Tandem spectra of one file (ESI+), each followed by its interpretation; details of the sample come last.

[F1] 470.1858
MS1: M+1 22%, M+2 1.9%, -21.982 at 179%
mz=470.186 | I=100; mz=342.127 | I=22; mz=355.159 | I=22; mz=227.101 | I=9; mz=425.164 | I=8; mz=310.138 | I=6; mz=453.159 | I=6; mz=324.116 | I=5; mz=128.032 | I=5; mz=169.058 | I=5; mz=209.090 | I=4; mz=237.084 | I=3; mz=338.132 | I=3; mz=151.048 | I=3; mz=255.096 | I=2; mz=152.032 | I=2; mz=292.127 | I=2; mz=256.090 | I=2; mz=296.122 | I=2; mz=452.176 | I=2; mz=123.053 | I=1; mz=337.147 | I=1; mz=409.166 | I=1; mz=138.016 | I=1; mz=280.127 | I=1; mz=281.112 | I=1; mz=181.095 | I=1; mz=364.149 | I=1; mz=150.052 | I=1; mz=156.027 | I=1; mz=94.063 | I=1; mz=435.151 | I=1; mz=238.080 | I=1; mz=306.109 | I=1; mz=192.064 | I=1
C17H29N5NaO9+; most likely C17H29N5O9 as [M+Na]+. No structure assigned. Observed at 1.8 min. Energy setting: 32.
Fragment ions: m/z 123.053 C4H8N2NaO+; m/z 128.032 C3H7NNaO3+; m/z 138.016 C4H5NNaO3+; m/z 151.048 C5H8N2NaO2+; m/z 152.032 C5H7NNaO3+; m/z 169.058 C5H10N2NaO3+; m/z 209.090 C8H14N2NaO3+; m/z 227.101 C8H16N2NaO4+; m/z 237.084 C9H14N2NaO4+; m/z 255.096 C9H16N2NaO5+; m/z 256.090 C8H15N3NaO5+; m/z 280.127 C11H19N3NaO4+ loss of C6H10N2O5; m/z 281.112 C11H18N2NaO5+ loss of C6H11N3O4; m/z 292.127 C12H19N3NaO4+ loss of C5H10N2O5; m/z 296.122 C11H19N3NaO5+ loss of C6H10N2O4; m/z 310.138 C12H21N3NaO5+ loss of C5H8N2O4; m/z 342.127 C12H21N3NaO7+ loss of C5H8N2O2; m/z 355.159 C13H24N4NaO6+ loss of C4H5NO3; m/z 425.164 C16H26N4NaO8+ loss of CH3NO; m/z 452.176 C17H27N5NaO8+ loss of H2O; m/z 453.159 C17H26N4NaO9+ loss of NH3; m/z 470.186 C17H29N5NaO9+ precursor
Possible structures for C17H29N5O9 [M+Na]+ (probability): CC(C)C(NC(=O)C(N)CC(=O)O)C(=O)NC(CO)C(=O)NC(CCC(N)=O)C(=O)O (in silico): 0.14; other: 0.86

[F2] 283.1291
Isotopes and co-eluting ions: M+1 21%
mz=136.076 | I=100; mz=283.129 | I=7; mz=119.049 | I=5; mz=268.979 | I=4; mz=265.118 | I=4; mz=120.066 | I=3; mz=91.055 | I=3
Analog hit: a known compound | NC(Cc1ccc(O)cc1)C(=O)NC1CC(CO)C(O)C1O | [M+H]+ | delta -28.0313 | -C2H4. Ion C13H19N2O5+, neutral C13H18N2O5. The scaffold is a hypothesis. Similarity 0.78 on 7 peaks. Observed at 1.5 min. Energy setting: 32.
Fragment ions: m/z 91.055 C7H7+ loss of C6H12N2O5; m/z 119.049 C8H7O+ loss of C5H12N2O4; m/z 120.066 C4H10NO3+ loss of C9H9NO2; m/z 136.076 C8H10NO+ loss of C5H9NO4; m/z 265.118 C13H17N2O4+ loss of H2O; m/z 283.129 C13H19N2O5+ precursor

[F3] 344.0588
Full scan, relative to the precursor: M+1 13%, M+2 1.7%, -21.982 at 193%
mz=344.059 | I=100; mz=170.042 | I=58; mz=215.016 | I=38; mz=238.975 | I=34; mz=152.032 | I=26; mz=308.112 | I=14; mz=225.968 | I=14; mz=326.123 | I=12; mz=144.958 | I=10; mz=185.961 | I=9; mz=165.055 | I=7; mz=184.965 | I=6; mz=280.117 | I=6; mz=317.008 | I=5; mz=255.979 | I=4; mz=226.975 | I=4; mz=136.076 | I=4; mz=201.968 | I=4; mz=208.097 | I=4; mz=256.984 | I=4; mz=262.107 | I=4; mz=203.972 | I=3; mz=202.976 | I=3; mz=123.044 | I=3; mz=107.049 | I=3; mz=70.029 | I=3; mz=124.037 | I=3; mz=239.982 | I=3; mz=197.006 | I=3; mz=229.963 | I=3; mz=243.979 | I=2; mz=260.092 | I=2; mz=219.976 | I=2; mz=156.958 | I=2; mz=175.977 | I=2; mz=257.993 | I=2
C11H15NNaO10+; most likely C11H15NO10 as [M+Na]+. No structure assigned. Observed at 1.7 min. Energy setting: 32.
Fragment ions: m/z 70.029 C3H4NO+; m/z 107.049 C7H7O+; m/z 123.044 C7H7O2+; m/z 124.037 C4H7NNaO2+; m/z 136.076 C8H10NO+; m/z 152.032 C5H7NNaO3+ loss of C6H8O7; m/z 165.055 C9H9O3+ loss of C2H6NNaO7; m/z 170.042 C5H9NNaO4+ loss of C6H6O6; m/z 197.006 C6H6NaO6+ loss of C5H9NO4; m/z 215.016 C6H8NaO7+ loss of C5H7NO3; m/z 344.059 C11H15NNaO10+ precursor

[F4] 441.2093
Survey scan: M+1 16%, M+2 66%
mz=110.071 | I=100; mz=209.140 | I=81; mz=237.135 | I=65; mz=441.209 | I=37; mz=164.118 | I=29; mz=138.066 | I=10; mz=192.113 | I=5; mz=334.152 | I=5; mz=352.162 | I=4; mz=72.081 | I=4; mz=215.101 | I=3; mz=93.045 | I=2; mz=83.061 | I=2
C18H29N6O7+; most likely C18H28N6O7 as [M+H]+. No structure assigned. Observed at 1.7 min. Energy setting: 32.
Fragment ions: m/z 110.071 C5H8N3+; m/z 138.066 C6H8N3O+; m/z 164.118 C9H14N3+; m/z 192.113 C10H14N3O+; m/z 209.140 C10H17N4O+; m/z 237.135 C11H17N4O2+; m/z 334.152 C15H20N5O4+ loss of C3H9NO3; m/z 352.162 C15H22N5O5+ loss of C3H7NO2; m/z 441.209 C18H29N6O7+ precursor
Possible structures for C18H28N6O7 [M+H]+ (probability): CC(NC(=O)C(CC(=O)O)NC(=O)C(NC(=O)C(N)Cc1cnc[nH]1)C(C)C)C(=O)O (in silico): 0.21; other: 0.79

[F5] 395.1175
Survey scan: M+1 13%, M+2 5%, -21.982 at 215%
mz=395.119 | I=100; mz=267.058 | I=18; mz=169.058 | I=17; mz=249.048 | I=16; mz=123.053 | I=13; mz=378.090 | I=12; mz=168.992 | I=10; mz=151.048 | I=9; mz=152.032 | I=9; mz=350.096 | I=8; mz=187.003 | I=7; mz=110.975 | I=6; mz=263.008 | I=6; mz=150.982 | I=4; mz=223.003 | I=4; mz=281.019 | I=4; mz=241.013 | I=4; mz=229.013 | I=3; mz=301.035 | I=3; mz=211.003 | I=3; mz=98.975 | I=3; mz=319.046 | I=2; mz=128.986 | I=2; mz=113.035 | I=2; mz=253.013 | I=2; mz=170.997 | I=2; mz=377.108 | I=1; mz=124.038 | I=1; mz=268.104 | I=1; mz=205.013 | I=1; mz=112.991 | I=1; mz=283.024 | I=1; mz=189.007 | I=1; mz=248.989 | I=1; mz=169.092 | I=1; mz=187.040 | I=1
C14H20N4NaO8+; most likely C14H20N4O8 as [M+Na]+. No structure assigned. Observed at 1.7 min. Energy setting: 32.
Fragment ions: m/z 113.035 C4H5N2O2+; m/z 123.053 C4H8N2NaO+; m/z 151.048 C5H8N2NaO2+; m/z 152.032 C5H7NNaO3+; m/z 169.058 C5H10N2NaO3+; m/z 249.048 C9H10N2NaO5+ loss of C5H10N2O3; m/z 267.058 C9H12N2NaO6+ loss of C5H8N2O2; m/z 350.096 C13H17N3NaO7+ loss of CH3NO; m/z 377.108 C14H18N4NaO7+ loss of H2O; m/z 378.090 C14H17N3NaO8+ loss of NH3; m/z 395.119 C14H20N4NaO8+ precursor
Possible structures for C14H20N4O8 [M+Na]+ (probability): NC(=O)CCC(NC(=O)C(CC(=O)O)NC(=O)C1CCC(=O)N1)C(=O)O (in silico): 0.13; other: 0.87

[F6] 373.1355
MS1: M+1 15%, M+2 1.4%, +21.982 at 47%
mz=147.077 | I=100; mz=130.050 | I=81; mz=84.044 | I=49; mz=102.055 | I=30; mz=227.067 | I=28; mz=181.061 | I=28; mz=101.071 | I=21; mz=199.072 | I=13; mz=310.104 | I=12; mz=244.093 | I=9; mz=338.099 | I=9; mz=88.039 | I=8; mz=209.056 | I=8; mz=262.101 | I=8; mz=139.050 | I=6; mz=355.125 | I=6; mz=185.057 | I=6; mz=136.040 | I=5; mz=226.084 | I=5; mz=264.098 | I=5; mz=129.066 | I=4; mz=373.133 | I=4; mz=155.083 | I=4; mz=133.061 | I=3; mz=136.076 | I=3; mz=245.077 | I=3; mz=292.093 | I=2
Ion formula C14H21N4O8+; adduct and structure open. Observed at 1.7 min. Energy setting: 32.
Fragment ions: m/z 84.044 C4H6NO+; m/z 88.039 C3H6NO2+; m/z 101.071 C4H9N2O+; m/z 102.055 C4H8NO2+; m/z 130.050 C5H8NO3+; m/z 136.040 C7H6NO2+; m/z 139.050 C6H7N2O2+; m/z 147.077 C5H11N2O3+; m/z 181.061 C8H9N2O3+ loss of C6H12N2O5; m/z 185.057 C7H9N2O4+ loss of C7H12N2O4; m/z 199.072 C8H11N2O4+ loss of C6H10N2O4; m/z 209.056 C9H9N2O4+ loss of C5H12N2O4; m/z 227.067 C9H11N2O5+ loss of C5H10N2O3; m/z 244.093 C9H14N3O5+ loss of C5H7NO3; m/z 264.098 C12H14N3O4+ loss of C2H7NO4; m/z 310.104 C13H16N3O6+ loss of CH5NO2; m/z 338.099 C14H16N3O7+ loss of H2O + NH3; m/z 355.125 C14H19N4O7+ loss of H2O; m/z 373.133 C14H21N4O8+ precursor

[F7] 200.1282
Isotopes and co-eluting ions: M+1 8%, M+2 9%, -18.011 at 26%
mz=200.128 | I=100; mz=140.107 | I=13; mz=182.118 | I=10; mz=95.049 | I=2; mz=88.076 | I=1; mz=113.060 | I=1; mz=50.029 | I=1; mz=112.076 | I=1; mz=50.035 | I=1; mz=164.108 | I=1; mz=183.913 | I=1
C10H18NO3+; most likely C10H17NO3 as [M+H]+. No structure assigned. Observed at 1.7 min. Energy setting: 32.
Fragment ions: m/z 88.076 C4H10NO+ loss of C6H8O2; m/z 95.049 C6H7O+ loss of C4H11NO2; m/z 112.076 C6H10NO+ loss of C4H8O2; m/z 113.060 C6H9O2+ loss of C4H9NO; m/z 140.107 C8H14NO+ loss of C2H4O2; m/z 164.108 C10H14NO+ loss of 2 H2O; m/z 182.118 C10H16NO2+ loss of H2O; m/z 200.128 C10H18NO3+ precursor
Possible structures for C10H17NO3 [M+H]+ (probability): O=C(O)CC1(O)CCN2CCCC2C1: 0.15; other: 0.85

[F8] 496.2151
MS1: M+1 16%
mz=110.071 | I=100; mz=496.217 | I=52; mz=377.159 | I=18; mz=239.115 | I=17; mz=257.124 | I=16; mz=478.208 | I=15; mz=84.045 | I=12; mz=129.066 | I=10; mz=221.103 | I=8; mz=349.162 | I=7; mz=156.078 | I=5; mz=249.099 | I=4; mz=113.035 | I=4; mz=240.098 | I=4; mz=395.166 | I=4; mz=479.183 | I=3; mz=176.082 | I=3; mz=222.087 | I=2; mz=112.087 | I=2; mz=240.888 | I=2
C20H30N7O8+; most likely C20H29N7O8 as [M+H]+. No structure assigned. Class: Polypeptides. Observed at 1.7 min. Energy setting: 32.
Fragment ions: m/z 84.045 C4H6NO+; m/z 110.071 C5H8N3+; m/z 113.035 C4H5N2O2+; m/z 129.066 C5H9N2O2+; m/z 239.115 C10H15N4O3+; m/z 249.099 C11H13N4O3+; m/z 496.217 C20H30N7O8+ precursor
Possible structures for C20H29N7O8 [M+H]+ (probability): CC(O)C(NC(=O)C(Cc1cnc[nH]1)NC(=O)C(CCC(N)=O)NC(=O)C1CCC(=O)N1)C(=O)O (in silico): 0.11; other: 0.89

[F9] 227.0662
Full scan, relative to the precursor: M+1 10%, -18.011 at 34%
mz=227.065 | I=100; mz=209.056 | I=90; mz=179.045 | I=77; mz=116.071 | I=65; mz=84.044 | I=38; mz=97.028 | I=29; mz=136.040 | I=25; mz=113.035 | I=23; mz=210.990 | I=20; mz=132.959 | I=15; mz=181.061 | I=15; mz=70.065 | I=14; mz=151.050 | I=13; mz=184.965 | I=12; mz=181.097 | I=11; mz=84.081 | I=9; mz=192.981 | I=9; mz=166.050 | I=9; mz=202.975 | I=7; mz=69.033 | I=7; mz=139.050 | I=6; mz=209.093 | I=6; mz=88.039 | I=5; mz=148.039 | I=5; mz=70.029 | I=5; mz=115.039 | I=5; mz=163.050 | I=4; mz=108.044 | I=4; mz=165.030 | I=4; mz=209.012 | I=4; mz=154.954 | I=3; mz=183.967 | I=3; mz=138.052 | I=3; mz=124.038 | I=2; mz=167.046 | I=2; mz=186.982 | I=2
Ion formula C9H11N2O5+; adduct and structure open. Observed at 1.7 min. Energy setting: 32.
Fragment ions: m/z 69.033 C4H5O+ loss of C5H6N2O4; m/z 70.029 C3H4NO+ loss of C6H7NO4; m/z 70.065 C4H8N+ loss of C5H3NO5; m/z 84.044 C4H6NO+ loss of C5H5NO4; m/z 88.039 C3H6NO2+ loss of C6H5NO3; m/z 97.028 C5H5O2+ loss of C4H6N2O3; m/z 108.044 C6H6NO+ loss of C3H5NO4; m/z 113.035 C4H5N2O2+ loss of C5H6O3; m/z 136.040 C7H6NO2+ loss of C2H5NO3; m/z 139.050 C6H7N2O2+ loss of C3H4O3; m/z 148.039 C8H6NO2+ loss of CH5NO3; m/z 151.050 C7H7N2O2+ loss of C2H4O3; m/z 163.050 C8H7N2O2+ loss of CH2O2 + H2O; m/z 165.030 C7H5N2O3+ loss of C2H6O2; m/z 166.050 C8H8NO3+ loss of CH3NO2; m/z 179.045 C8H7N2O3+ loss of CH4O2; m/z 181.061 C8H9N2O3+ loss of CH2O2; m/z 209.056 C9H9N2O4+ loss of H2O; m/z 227.065 C9H11N2O5+ precursor

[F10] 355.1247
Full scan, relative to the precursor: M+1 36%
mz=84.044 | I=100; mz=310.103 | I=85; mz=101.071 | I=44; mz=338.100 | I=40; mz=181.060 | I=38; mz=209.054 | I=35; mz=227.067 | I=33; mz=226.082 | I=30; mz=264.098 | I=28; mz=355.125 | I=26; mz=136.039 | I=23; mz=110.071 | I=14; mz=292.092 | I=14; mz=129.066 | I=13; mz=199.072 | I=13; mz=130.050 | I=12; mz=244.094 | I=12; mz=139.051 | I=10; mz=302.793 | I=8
Ion formula C14H19N4O7+; adduct and structure open. Observed at 1.7 min. Energy setting: 32.
Fragment ions: m/z 84.044 C4H6NO+; m/z 101.071 C4H9N2O+; m/z 110.071 C5H8N3+; m/z 129.066 C5H9N2O2+; m/z 130.050 C5H8NO3+; m/z 136.039 C7H6NO2+; m/z 139.051 C6H7N2O2+; m/z 181.060 C8H9N2O3+ loss of C6H10N2O4; m/z 199.072 C8H11N2O4+ loss of C6H8N2O3; m/z 226.082 C9H12N3O4+ loss of C5H7NO3; m/z 227.067 C9H11N2O5+ loss of C5H8N2O2; m/z 244.094 C9H14N3O5+ loss of C5H5NO2; m/z 264.098 C12H14N3O4+ loss of C2H5NO3; m/z 310.103 C13H16N3O6+ loss of CH3NO; m/z 355.125 C14H19N4O7+ precursor

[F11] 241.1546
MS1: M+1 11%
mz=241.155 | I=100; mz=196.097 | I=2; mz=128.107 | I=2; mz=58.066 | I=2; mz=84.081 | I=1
Ion formula C12H21N2O3+; adduct and structure open. Observed at 1.8 min. Energy setting: 32.
Fragment ions: m/z 58.066 C3H8N+ loss of C9H13NO3; m/z 84.081 C5H10N+ loss of C7H11NO3; m/z 128.107 C7H14NO+ loss of C5H7NO2; m/z 196.097 C10H14NO3+ loss of C2H7N; m/z 241.155 C12H21N2O3+ precursor

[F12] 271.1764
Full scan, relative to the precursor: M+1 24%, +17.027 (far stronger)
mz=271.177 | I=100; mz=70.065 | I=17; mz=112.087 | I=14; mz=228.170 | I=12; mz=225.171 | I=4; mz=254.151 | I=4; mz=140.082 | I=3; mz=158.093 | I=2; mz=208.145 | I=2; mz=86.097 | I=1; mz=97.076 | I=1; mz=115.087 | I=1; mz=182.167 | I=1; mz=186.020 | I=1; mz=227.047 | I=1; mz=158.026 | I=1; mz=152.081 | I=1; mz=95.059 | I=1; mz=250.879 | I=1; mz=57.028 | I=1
Ion formula C12H23N4O3+; adduct and structure open. Class: Carboxylic acids and derivatives. Observed at 1.7 min. Energy setting: 32.
Fragment ions: m/z 70.065 C4H8N+; m/z 86.097 C5H12N+ loss of C7H11N3O3; m/z 97.076 C5H9N2+ loss of C7H14N2O3; m/z 112.087 C5H10N3+ loss of C7H13NO3; m/z 115.087 C5H11N2O+ loss of C7H12N2O2; m/z 140.082 C6H10N3O+ loss of C6H13NO2; m/z 158.093 C6H12N3O2+ loss of C6H11NO; m/z 208.145 C11H18N3O+ loss of CH5NO2; m/z 225.171 C11H21N4O+ loss of CH2O2; m/z 228.170 C11H22N3O2+ loss of HNCO; m/z 254.151 C12H20N3O3+ loss of NH3; m/z 271.177 C12H23N4O3+ precursor

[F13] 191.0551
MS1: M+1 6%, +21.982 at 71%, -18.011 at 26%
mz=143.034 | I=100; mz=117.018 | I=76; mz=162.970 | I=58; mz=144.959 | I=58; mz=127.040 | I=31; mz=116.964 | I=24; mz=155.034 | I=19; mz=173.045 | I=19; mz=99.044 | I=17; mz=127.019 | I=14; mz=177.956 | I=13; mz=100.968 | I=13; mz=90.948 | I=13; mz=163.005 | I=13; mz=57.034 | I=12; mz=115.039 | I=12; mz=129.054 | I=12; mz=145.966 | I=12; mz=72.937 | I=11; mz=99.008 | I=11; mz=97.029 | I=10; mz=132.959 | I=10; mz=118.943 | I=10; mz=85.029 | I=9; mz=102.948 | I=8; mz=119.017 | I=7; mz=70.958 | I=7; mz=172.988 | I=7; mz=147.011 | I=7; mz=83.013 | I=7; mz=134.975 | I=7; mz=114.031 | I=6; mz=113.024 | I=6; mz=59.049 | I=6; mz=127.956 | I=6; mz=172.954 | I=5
Ion formula C7H11O6+; adduct and structure open. Observed at 1.7 min. Energy setting: 32.
Fragment ions: m/z 57.034 C3H5O+ loss of C4H6O5; m/z 59.049 C3H7O+ loss of C4H4O5; m/z 83.013 C4H3O2+ loss of C3H8O4; m/z 85.029 C4H5O2+ loss of C3H6O4; m/z 97.029 C5H5O2+ loss of C2H6O4; m/z 99.008 C4H3O3+ loss of C3H8O3; m/z 99.044 C5H7O2+ loss of C2H4O4; m/z 113.024 C5H5O3+ loss of C2H6O3; m/z 115.039 C5H7O3+ loss of C2H4O3; m/z 117.018 C4H5O4+ loss of C3H6O2; m/z 127.040 C6H7O3+ loss of CH2O2 + H2O; m/z 129.054 C6H9O3+ loss of CH2O3; m/z 143.034 C6H7O4+ loss of CH4O2; m/z 155.034 C7H7O4+ loss of 2 H2O; m/z 173.045 C7H9O5+ loss of H2O
Possible structures for C7H10O6 [M+H]+ (probability): 3-Dehydroquinic acid, O=C1CC(O)(C(=O)O)CC(O)C1O: 0.25; 2,3,4,5-tetrahydroxy-5-(hydroxymethyl)cyclohex-2-en-1-one, O=C1CC(O)(CO)C(O)C(O)=C1O: 0.11; other: 0.64

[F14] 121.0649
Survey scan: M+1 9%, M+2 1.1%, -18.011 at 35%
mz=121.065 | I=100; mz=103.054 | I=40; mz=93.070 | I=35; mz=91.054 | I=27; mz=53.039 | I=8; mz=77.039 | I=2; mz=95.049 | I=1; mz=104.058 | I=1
Ion formula C8H9O+; adduct and structure open. May be an in-source fragment. Observed at 1.6 min. Energy setting: 32.
Fragment ions: m/z 53.039 C4H5+ loss of C4H4O; m/z 77.039 C6H5+ loss of C2H4O; m/z 91.054 C7H7+ loss of CH2O; m/z 93.070 C7H9+ loss of CO; m/z 103.054 C8H7+ loss of H2O; m/z 121.065 C8H9O+ precursor

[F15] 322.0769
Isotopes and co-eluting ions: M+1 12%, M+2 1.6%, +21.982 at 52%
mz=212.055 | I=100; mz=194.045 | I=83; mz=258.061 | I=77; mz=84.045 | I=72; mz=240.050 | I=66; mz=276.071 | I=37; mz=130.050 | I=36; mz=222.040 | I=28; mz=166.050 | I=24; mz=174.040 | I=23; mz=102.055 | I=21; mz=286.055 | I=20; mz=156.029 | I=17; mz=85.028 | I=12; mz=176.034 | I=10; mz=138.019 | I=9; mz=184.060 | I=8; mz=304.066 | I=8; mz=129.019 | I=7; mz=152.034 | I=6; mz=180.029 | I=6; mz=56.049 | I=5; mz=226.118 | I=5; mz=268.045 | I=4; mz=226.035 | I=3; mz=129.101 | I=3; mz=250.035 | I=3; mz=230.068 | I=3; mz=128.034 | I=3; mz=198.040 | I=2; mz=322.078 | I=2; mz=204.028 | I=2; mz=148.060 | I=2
C11H16NO10+; most likely C11H15NO10 as [M+H]+. No structure assigned. Observed at 1.7 min. Energy setting: 32.
Fragment ions: m/z 56.049 C3H6N+; m/z 84.045 C4H6NO+; m/z 85.028 C4H5O2+; m/z 102.055 C4H8NO2+; m/z 129.019 C5H5O4+ loss of C6H11NO6; m/z 130.050 C5H8NO3+ loss of C6H8O7; m/z 138.019 C6H4NO3+ loss of C5H12O7; m/z 152.034 C7H6NO3+ loss of C4H10O7; m/z 156.029 C6H6NO4+ loss of C5H10O6; m/z 166.050 C8H8NO3+ loss of C3H8O7; m/z 174.040 C6H8NO5+ loss of C5H8O5; m/z 176.034 C9H6NO3+ loss of C2H10O7; m/z 180.029 C8H6NO4+ loss of C3H10O6; m/z 184.060 C8H10NO4+ loss of C3H6O6; m/z 194.045 C9H8NO4+ loss of C2H8O6; m/z 212.055 C9H10NO5+ loss of C2H6O5; m/z 222.040 C10H8NO5+ loss of CH8O5; m/z 240.050 C10H10NO6+ loss of CH6O4; m/z 258.061 C10H12NO7+ loss of CH2O2 + H2O; m/z 276.071 C10H14NO8+ loss of CH2O2; m/z 286.055 C11H12NO8+ loss of 2 H2O; m/z 304.066 C11H14NO9+ loss of H2O; m/z 322.078 C11H16NO10+ precursor
Possible structures for C11H15NO10 [M+H]+ (probability): O=C(O)CCC(NC(=O)CC(O)(CC(=O)O)C(=O)O)C(=O)O: 0.37; O=C(O)CCC(NC(=O)C(O)(CC(=O)O)CC(=O)O)C(=O)O: 0.11; NC(CCC(=O)O)C(=O)OC(CC(=O)O)(CC(=O)O)C(=O)O: 0.06; other: 0.46

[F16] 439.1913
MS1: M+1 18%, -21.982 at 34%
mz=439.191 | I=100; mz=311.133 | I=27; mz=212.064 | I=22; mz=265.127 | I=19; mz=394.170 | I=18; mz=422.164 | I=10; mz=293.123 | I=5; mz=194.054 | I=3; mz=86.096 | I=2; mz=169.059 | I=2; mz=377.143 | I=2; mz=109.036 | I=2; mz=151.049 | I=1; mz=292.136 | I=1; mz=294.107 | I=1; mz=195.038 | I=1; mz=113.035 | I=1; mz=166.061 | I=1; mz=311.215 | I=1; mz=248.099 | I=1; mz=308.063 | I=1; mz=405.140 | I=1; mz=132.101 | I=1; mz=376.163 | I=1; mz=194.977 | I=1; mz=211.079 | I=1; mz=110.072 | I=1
C16H28N6NaO7+; most likely C16H28N6O7 as [M+Na]+. No structure assigned. Class: Polypeptides. This ion alone may not settle the call. Observed at 1.8 min. Energy setting: 32.
Fragment ions: m/z 86.096 C5H12N+; m/z 109.036 C3H6N2NaO+; m/z 169.059 C5H10N2NaO3+; m/z 194.054 C6H9N3NaO3+; m/z 212.064 C6H11N3NaO4+; m/z 293.123 C11H18N4NaO4+ loss of C5H10N2O3; m/z 311.133 C11H20N4NaO5+ loss of C5H8N2O2; m/z 377.143 C15H22N4NaO6+ loss of CH6N2O; m/z 394.170 C15H25N5NaO6+ loss of CH3NO; m/z 422.164 C16H25N5NaO7+ loss of NH3; m/z 439.191 C16H28N6NaO7+ precursor

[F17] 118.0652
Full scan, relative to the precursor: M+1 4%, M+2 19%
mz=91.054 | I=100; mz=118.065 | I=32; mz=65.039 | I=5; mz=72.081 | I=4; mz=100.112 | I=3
Ion formula C8H8N+; adduct and structure open. Class: Indoles and derivatives. Observed at 1.6 min. Energy setting: 32.
Fragment ions: m/z 65.039 C5H5+ loss of C3H3N; m/z 91.054 C7H7+ loss of HCN; m/z 118.065 C8H8N+ precursor

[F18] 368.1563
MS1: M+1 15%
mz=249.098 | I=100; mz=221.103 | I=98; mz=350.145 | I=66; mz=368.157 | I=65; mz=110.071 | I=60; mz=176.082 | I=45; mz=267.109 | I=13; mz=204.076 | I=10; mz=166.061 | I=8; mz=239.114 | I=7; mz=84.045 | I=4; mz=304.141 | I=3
Ion formula C15H22N5O6+; adduct and structure open. Class: Polypeptides. Observed at 1.7 min. Energy setting: 32.
Fragment ions: m/z 110.071 C5H8N3+; m/z 166.061 C7H8N3O2+; m/z 176.082 C9H10N3O+ loss of C6H12N2O5; m/z 204.076 C10H10N3O2+ loss of C5H12N2O4; m/z 221.103 C10H13N4O2+ loss of C5H9NO4; m/z 239.114 C10H15N4O3+ loss of C5H7NO3; m/z 249.098 C11H13N4O3+ loss of C4H9NO3; m/z 267.109 C11H15N4O4+ loss of C4H7NO2; m/z 350.145 C15H20N5O5+ loss of H2O; m/z 368.157 C15H22N5O6+ precursor
Possible structures (probability): CC(O)C(NC(=O)C(Cc1cnc[nH]1)NC(=O)C(N)CCC(=O)O)C(=O)O as [M+H-H2O]+: 0.18; O=C1CCC(C(=O)NC(Cc2cnc[nH]2)C(=O)NC(CCO)C(=O)O)N1 as [M+H]+ (in silico): 0.03; other: 0.79

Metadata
MS platform: Thermo Q Exactive HF-X Orbitrap
Run type: pooled QC
Run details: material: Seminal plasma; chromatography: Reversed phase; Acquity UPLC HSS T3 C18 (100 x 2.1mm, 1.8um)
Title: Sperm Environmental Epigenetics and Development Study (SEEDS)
